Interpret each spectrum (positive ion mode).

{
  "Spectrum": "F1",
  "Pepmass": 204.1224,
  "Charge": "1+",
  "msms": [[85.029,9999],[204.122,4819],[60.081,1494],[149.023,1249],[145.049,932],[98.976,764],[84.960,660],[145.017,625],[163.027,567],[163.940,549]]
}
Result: Ion formula C9H18NO4+; adduct and structure open. Class: Fatty Acyls. Observed at 1.3 min.
Possible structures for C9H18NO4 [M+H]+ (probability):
- 0.30 Acetylcarnitine, CC(=O)OC(CC(=O)O)C[N+](C)(C)C
- 0.70 not listed
Assigned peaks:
- m/z 60.081 C3H10N+ (C6H8O4 lost)
- m/z 85.029 C4H5O2+ (C5H13NO2 lost)
- m/z 145.049 C6H9O4+ (C3H9N lost)
- m/z 204.122 precursor

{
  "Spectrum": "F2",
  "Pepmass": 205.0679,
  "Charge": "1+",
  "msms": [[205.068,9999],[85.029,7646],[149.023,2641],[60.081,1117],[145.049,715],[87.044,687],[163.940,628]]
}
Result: Mannitol, OCC(O)C(O)C(O)C(O)CO or a close isomer (C6H14O6, [M+Na]+). Observed at 1.4 min.
Possible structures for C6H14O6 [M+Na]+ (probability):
- 0.91 Mannitol, OCC(O)C(O)C(O)C(O)CO
- 0.09 not listed
Assigned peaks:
- m/z 85.029 C4H5O2+ (C2H9NaO4 lost)
- m/z 87.044 C4H7O2+ (C2H7NaO4 lost)
- m/z 145.049 C6H9O4+ (H5NaO2 lost)
- m/z 205.068 precursor

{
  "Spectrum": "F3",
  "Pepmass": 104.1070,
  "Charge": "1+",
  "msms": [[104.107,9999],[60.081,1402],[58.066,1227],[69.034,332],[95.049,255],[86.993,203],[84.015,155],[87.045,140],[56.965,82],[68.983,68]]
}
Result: Ion formula C5H14NO+; adduct and structure open. Class: Organonitrogen compounds. Possibly formed in the source. Observed at 1.6 min.
Assigned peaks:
- m/z 58.066 C3H8N+ (C2H6O lost)
- m/z 60.081 C3H10N+ (C2H4O lost)
- m/z 104.107 precursor

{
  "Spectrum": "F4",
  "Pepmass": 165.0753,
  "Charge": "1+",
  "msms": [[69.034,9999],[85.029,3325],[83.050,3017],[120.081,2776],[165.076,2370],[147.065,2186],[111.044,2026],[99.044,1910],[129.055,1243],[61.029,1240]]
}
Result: Formula C6H14O6, ion [M+H-H2O]+. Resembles Mannitol (OC(C(O)CO)C(O)C(O)CO) but not peak for peak; possibly an isomer. (Organic oxygen compounds / Organooxygen compounds). Observed at 1.7 min.
Assigned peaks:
- m/z 61.029 C2H5O2+ (C4H8O3 lost)
- m/z 69.034 C4H5O+ (C2H8O4 lost)
- m/z 83.050 C5H7O+ (CH6O4 lost)
- m/z 85.029 C4H5O2+ (C2H8O3 lost)
- m/z 99.044 C5H7O2+ (CH6O3 lost)
- m/z 111.044 C6H7O2+ (3 H2O lost)
- m/z 129.055 C6H9O3+ (2 H2O lost)
- m/z 147.065 C6H11O4+ (H2O lost)
- m/z 165.076 precursor

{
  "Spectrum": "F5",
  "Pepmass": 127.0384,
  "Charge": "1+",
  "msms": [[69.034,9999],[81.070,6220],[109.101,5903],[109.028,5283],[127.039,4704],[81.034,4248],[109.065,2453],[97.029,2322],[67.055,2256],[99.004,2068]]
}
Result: Ion formula C6H7O3+; adduct and structure open. Possibly formed in the source. Observed at 1.7 min.
Assigned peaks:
- m/z 69.034 C4H5O+ (C2H2O2 lost)
- m/z 81.034 C5H5O+ (CH2O2 lost)
- m/z 97.029 C5H5O2+ (CH2O lost)
- m/z 109.028 C6H5O2+ (H2O lost)
- m/z 127.039 precursor

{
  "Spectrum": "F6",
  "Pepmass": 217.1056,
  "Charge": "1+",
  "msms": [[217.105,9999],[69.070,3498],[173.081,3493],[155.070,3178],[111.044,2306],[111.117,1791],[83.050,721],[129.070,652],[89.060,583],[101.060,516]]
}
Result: Formula C9H14N4O ([M+Na]+), rings plus double bonds: 5. No structure assigned. Observed at 1.7 min.
Assigned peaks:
- m/z 69.070 C5H9+ (C4H5N4NaO lost)
- m/z 83.050 C5H7O+ (C4H7N4Na lost)
- m/z 217.105 precursor

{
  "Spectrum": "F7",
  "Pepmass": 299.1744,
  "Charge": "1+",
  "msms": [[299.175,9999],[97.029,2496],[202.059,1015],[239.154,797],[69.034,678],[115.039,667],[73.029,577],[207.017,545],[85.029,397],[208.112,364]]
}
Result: Ion formula C18H23N2O2+; adduct and structure open. Observed at 1.7 min.
Assigned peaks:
- m/z 69.034 C4H5O+
- m/z 73.029 C3H5O2+
- m/z 85.029 C4H5O2+
- m/z 97.029 C5H5O2+
- m/z 208.112 C15H14N+ (C3H9NO2 lost)
- m/z 239.154 C16H19N2+ (C2H4O2 lost)
- m/z 299.175 precursor

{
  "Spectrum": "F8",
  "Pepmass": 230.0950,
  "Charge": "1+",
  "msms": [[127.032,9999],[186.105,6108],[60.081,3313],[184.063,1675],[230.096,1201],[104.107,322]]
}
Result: Ion formula C9H16N3O2S+; adduct and structure open. Observed at 1.8 min.
Assigned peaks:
- m/z 60.081 C3H10N+ (C6H6N2O2S lost)
- m/z 127.032 C5H7N2S+ (C4H9NO2 lost)
- m/z 186.105 C8H16N3S+ (CO2 lost)
- m/z 230.096 precursor

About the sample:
The study covers: Bacteria, Fungi
Acquired on: Q Exactive Plus
Setting: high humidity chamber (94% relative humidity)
Material: building material coupon swab
Study: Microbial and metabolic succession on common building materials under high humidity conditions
